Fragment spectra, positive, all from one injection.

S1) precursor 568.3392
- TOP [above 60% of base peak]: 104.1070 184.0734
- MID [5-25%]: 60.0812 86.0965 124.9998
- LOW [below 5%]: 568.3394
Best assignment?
Fragments are those of a lysophosphatidylcholine. Mass fits LPC 22:6, C30H50NO7P, as [M+H]+. Retention 6.0 min.

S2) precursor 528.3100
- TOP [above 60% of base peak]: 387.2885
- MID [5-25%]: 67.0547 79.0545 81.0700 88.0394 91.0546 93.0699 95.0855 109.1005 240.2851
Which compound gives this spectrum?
Fragment formulas: 387.2885 C25H39O3+, 95.0855 C7H11+, 81.0700 C6H9+, 67.0547 C5H7+. Lipid: LPE 22:5 (C27H46NO7P, [M+H]+). Retention 6.1 min.

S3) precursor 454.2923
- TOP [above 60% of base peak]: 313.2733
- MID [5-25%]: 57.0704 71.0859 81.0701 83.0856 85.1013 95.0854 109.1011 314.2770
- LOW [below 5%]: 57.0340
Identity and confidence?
Level 3: LPE 16:0 | C21H44NO7P | [M+H]+. The spectrum gives chain length, not branching or attachment site. Retention 6.1 min.

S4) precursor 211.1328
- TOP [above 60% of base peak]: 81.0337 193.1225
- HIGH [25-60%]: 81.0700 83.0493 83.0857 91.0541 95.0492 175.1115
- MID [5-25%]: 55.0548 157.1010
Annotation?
Fragments: 193.1225 C12H17O2+, 95.0492 C6H7O+, 83.0857 C6H11+, 81.0337 C5H5O+. Composition C12H19O3+; not identified further. Confidence 1.00. Retention 6.1 min.
Ranked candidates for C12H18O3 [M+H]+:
  2-furan-octanoic acid, O=C(O)CCCCCCCc1ccco1 0.33
  none of these 0.67

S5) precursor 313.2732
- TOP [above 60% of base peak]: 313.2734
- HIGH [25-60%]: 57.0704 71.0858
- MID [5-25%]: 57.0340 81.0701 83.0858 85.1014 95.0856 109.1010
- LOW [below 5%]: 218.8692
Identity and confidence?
Composition C19H37O3+; not identified further. Likely class: Glycerolipids. May be an in-source fragment. Confidence 1.00. Retention 6.1 min.

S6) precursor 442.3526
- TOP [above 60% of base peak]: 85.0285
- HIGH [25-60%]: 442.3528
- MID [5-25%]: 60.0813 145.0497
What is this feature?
Lipid: CAR 18:1;O (C25H47NO5, [M+H]+). Retention 6.2 min.

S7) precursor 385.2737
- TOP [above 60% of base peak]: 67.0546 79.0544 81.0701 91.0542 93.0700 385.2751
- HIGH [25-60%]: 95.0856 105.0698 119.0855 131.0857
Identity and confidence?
Composition C25H37O3+; not identified further. Confidence 0.99. Retention 6.2 min.

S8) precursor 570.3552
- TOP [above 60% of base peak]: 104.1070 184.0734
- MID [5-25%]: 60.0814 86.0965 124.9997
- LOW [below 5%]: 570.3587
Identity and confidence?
Level 3: LPC 22:5 | C30H52NO7P | [M+H]+. Retention 6.2 min.

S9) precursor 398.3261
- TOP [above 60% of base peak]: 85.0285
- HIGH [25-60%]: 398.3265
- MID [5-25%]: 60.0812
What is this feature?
Fragments: 85.0285 C4H5O2+, 60.0812 C3H10N+. Composition C23H44NO4+; not identified further. Likely class: Fatty Acyls. Confidence 1.00. Retention 6.2 min.

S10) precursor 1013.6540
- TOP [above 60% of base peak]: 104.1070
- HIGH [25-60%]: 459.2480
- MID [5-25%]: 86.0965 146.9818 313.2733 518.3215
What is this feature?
Composition C48H100N2NaO14P2+; not identified further. Likely class: Glycerophospholipids. Confidence 0.99. Retention 6.2 min.

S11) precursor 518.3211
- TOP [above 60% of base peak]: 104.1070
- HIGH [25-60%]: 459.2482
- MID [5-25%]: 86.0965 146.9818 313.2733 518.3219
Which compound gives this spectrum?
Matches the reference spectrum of LPC 16:0: C24H50NO7P, ion [M+Na]+. May be an in-source fragment of S10. Retention 6.2 min.

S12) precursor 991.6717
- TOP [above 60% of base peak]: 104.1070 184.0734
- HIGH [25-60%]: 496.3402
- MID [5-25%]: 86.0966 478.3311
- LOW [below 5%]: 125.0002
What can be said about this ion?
Assigned ions: 496.3402 C24H51NO7P+, 184.0734 C5H15NO4P+, 125.0002 C2H6O4P+, 104.1070 C5H14NO+, 86.0966 C5H12N+. Composition C48H101N2O14P2+; not identified further. Likely class: Glycerophospholipids. Confidence 0.98. Retention 6.2 min.

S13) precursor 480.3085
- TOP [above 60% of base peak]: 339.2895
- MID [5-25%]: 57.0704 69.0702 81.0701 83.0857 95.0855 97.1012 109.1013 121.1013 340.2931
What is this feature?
Fragment formulas: 339.2895 C21H39O3+, 69.0702 C5H9+. LPE 18:1, C23H46NO7P, [M+H]+; lysophosphatidylethanolamine by its class-specific fragments. Retention 6.2 min.

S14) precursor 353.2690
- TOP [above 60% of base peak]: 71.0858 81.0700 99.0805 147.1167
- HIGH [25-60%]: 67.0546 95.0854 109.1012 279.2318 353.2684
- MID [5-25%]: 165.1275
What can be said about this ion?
Assigned ions: 147.1167 C11H15+, 99.0805 C6H11O+, 81.0700 C6H9+, 71.0858 C5H11+. Composition C21H37O4+; not identified further. Confidence 1.00. Retention 6.3 min.

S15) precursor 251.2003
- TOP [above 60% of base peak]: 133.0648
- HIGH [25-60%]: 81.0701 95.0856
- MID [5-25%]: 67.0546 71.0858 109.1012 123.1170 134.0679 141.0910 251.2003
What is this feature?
Peaks explained: 133.0648 C9H9O+, 95.0856 C7H11+. Composition C16H27O2+; not identified further. Confidence 1.00. Retention 6.3 min.

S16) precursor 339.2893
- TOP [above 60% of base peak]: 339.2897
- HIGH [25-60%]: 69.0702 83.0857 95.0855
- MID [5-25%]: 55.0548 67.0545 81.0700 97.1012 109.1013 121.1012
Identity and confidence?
Main product ions: 95.0855 C7H11+, 83.0857 C6H11+, 69.0702 C5H9+. Composition C21H39O3+; not identified further. Likely class: Glycerolipids. Confidence 1.00. Retention 6.3 min.

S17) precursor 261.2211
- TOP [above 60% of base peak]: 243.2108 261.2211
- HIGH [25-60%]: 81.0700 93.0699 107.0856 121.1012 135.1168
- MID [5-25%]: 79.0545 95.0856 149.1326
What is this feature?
Composition C18H29O+; not identified further. Likely class: Fatty Acyls. May be an in-source fragment. Confidence 1.00. Retention 6.3 min.

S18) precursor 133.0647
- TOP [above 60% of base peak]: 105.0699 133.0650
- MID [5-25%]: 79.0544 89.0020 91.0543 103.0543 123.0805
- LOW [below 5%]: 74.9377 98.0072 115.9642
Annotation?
Fragment formulas: 105.0699 C8H9+, 79.0544 C6H7+. Composition C9H9O+; not identified further. Likely class: Benzene and substituted derivatives. Confidence 1.00. Retention 6.3 min.

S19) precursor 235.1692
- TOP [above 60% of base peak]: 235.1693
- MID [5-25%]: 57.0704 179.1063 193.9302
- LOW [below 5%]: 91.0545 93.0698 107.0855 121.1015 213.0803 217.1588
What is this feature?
Main product ions: 179.1063 C11H15O2+, 121.1015 C9H13+, 91.0545 C7H7+, 57.0704 C4H9+. Composition C15H23O2+; not identified further. Confidence 1.00. Retention 6.3 min.

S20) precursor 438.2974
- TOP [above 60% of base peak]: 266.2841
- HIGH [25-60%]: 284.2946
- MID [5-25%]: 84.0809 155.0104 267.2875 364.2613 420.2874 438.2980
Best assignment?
C21H44NO6P, seen as [M+H]+: LPE O-16:1. Retention 6.3 min.

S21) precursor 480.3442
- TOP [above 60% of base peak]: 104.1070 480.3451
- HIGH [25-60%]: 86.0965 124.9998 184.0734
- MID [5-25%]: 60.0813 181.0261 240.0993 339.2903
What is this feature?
Composition C24H51NO6P+; not identified further. Confidence 1.00. Retention 6.4 min.

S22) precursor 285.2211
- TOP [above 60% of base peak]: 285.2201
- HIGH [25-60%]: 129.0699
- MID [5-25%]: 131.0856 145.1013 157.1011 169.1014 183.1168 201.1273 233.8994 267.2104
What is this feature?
Composition C20H29O+; not identified further. Confidence 1.00. Retention 6.4 min.

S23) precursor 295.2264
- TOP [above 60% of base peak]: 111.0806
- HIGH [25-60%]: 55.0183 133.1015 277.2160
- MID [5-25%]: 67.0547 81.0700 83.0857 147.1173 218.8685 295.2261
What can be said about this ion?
Composition C18H31O3+; not identified further. Confidence 1.00. Retention 6.4 min.

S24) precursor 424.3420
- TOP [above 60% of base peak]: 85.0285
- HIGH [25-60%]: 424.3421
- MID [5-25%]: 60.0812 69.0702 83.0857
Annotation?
Composition C25H46NO4+; not identified further. Likely class: Fatty Acyls. Confidence 1.00. Retention 6.5 min.

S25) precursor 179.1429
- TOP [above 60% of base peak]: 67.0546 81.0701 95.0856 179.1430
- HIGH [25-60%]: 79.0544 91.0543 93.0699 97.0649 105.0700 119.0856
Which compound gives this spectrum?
Assigned ions: 119.0856 C9H11+, 95.0856 C7H11+, 91.0543 C7H7+, 81.0701 C6H9+, 79.0544 C6H7+, 67.0546 C5H7+. Composition C12H19O+; not identified further. Confidence 0.99. Retention 6.5 min.

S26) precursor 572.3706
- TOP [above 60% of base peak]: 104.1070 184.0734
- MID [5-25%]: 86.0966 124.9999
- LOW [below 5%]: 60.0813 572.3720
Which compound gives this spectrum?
Fragments are those of a lysophosphatidylcholine. Mass fits LPC 22:4, C30H54NO7P, as [M+H]+. The chain is known only by its carbons and double bonds. Retention 6.5 min.

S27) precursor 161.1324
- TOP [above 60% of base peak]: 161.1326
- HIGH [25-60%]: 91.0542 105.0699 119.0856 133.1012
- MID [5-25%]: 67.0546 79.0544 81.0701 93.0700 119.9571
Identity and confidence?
Composition C12H17+; not identified further. Confidence 1.00. Retention 6.5 min.
Ranked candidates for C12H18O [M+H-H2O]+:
  CC1(C)C2CC=C(C3(O)CC3)C1C2 0.06
  2-ethenyl-6-ethylidenebicyclo[2.2.2]octan-2-ol, C=CC1(O)CC2CCC1C(=CC)C2 0.06
  none of these 0.88

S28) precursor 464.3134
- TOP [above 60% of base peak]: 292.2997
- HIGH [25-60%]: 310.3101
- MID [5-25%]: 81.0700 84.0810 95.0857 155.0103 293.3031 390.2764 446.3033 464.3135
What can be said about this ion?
Likely formula C23H46NO6P ([M+H]+, ion C23H47NO6P+). Confidence 0.98. Retention 6.5 min.
Ranked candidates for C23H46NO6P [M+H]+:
  CCCCCC=CCC=CCCCCCCCCNCCOP(=O)(O)OCC(O)CO (in silico) 0.13
  none of these 0.87

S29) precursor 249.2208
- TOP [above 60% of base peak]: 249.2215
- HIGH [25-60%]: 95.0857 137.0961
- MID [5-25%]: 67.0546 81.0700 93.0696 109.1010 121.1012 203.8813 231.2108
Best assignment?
Composition C17H29O+; not identified further. Confidence 0.99. Retention 6.5 min.

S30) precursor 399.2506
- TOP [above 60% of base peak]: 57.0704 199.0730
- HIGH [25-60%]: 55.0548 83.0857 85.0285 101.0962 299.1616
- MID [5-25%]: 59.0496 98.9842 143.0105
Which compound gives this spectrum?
[M+H]+ of C18H39O7P: Tri(butoxyethyl)phosphate, CCCCOCCOP(=O)(OCCOCCCC)OCCOCCCC. Likely class: Organic phosphoric acids and derivatives. Confidence 0.96. Retention 6.5 min.
Ranked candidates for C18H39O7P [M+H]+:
  Tri(butoxyethyl)phosphate, CCCCOCCOP(=O)(OCCOCCCC)OCCOCCCC 0.96
  none of these 0.04

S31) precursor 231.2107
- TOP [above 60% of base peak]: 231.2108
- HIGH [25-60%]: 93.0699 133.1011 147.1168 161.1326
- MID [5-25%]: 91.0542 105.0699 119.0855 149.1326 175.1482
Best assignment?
Composition C17H27+; not identified further. Confidence 1.00. Retention 6.6 min.

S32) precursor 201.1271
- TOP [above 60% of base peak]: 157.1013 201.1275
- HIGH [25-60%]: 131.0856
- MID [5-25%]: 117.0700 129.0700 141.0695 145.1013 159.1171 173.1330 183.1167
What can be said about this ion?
Composition C14H17O+; not identified further. Confidence 1.00. Retention 6.6 min.

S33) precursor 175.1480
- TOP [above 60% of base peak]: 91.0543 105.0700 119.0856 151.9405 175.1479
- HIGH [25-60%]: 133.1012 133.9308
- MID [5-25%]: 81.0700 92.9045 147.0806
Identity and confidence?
Assigned ions: 133.1012 C10H13+, 119.0856 C9H11+, 105.0700 C8H9+, 91.0543 C7H7+. Composition C13H19+; not identified further. Confidence 1.00. Retention 6.6 min.

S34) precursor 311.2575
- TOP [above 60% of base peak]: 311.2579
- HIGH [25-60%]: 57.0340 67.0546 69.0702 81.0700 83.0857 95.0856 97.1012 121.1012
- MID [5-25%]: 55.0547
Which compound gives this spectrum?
Composition C19H35O3+; not identified further. Likely class: Glycerolipids. Confidence 1.00. Retention 6.6 min.

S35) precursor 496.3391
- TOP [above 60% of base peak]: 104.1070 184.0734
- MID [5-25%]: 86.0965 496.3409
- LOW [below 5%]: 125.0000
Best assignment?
Assigned ions: 184.0734 C5H15NO4P+, 104.1070 C5H14NO+. Lipid: LPC 16:0 (C24H50NO7P, [M+H]+). Retention 6.6 min.

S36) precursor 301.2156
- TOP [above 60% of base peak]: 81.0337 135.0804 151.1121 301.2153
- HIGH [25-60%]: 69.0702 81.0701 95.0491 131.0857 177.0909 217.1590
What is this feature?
Composition C20H29O2+; not identified further. Confidence 0.99. Retention 6.7 min.

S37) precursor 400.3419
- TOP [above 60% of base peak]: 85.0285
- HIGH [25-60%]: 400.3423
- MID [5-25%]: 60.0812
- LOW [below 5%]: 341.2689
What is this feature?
Composition C23H46NO4+; not identified further. Confidence 1.00. Retention 6.7 min.

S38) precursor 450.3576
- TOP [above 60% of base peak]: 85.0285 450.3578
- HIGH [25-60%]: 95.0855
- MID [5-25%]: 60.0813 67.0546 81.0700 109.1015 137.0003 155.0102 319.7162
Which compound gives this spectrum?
Fragment formulas: 95.0855 C7H11+, 85.0285 C4H5O2+. Composition C27H48NO4+; not identified further. Likely class: Fatty Acyls. Confidence 1.00. Retention 6.7 min.

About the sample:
Source: Mus musculus
MS platform: Q Exactive
Preparation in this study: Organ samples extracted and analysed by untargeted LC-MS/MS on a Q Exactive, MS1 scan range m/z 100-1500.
Run details: material: lung; sex: female
Data set: ABX 3D Mouse Plates 22-28
Accession: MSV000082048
